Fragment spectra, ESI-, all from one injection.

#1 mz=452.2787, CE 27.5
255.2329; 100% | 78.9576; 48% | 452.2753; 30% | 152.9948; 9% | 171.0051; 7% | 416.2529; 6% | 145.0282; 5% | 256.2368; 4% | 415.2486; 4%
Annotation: lysophosphatidylethanolamine; LPE 16:0; C21H44NO7P; [M-H]-.
Peak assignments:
- 452.2753 C21H43NO7P- precursor
- 255.2329 C16H31O2- (loss of C5H12NO5P)
- 145.0282 C2H10O5P-

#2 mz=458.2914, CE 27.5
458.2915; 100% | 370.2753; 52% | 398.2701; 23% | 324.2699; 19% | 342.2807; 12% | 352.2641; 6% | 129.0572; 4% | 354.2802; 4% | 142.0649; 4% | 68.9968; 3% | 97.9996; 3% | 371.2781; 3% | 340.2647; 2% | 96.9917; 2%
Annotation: Composition C27H40NO5-; not identified further. (p = 0.95).
Peak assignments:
- 458.2915 C27H40NO5- precursor
- 398.2701 C25H36NO3- (loss of C2H4O2)
- 370.2753 C24H36NO2- (loss of C3H4O3)
- 354.2802 C24H36NO- (loss of C3H4O4)
- 352.2641 C24H34NO- (loss of C3H6O4)
- 342.2807 C23H36NO- (loss of C4H4O4)
- 340.2647 C23H34NO- (loss of C4H6O4)
- 324.2699 C23H34N- (loss of C4H6O5)

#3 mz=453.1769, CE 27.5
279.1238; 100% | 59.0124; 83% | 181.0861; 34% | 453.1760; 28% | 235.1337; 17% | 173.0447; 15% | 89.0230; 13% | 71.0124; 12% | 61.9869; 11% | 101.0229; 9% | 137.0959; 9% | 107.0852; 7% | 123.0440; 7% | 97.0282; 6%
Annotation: Unassigned.

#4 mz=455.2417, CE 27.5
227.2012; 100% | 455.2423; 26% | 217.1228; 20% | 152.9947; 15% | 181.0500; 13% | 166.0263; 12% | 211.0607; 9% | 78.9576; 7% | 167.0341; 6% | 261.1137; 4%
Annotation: [M-H]- of LPG 14:0, C20H41O9P (rule-based lipid annotation).
Peak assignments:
- 455.2423 C20H40O9P- precursor
- 227.2012 C14H27O2-
- 217.1228 C14H17O2-
- 211.0607 C10H11O5-
- 181.0500 C9H9O4-

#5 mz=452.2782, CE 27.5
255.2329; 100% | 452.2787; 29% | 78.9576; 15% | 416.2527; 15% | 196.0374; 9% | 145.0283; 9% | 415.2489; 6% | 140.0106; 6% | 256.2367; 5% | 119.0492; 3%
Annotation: [M-H]- of LPE 16:0, C21H44NO7P (rule-based lipid annotation).
Peak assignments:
- 452.2787 C21H43NO7P- precursor
- 255.2329 C16H31O2- (loss of C5H12NO5P)
- 196.0374 C5H11NO5P-

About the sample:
Source given for the study: Ginkgo biloba
Mass spectrometer: Q Exactive
Study: Reference metabolome of Ginkgo biloba, several tissues, redundant spectra removed
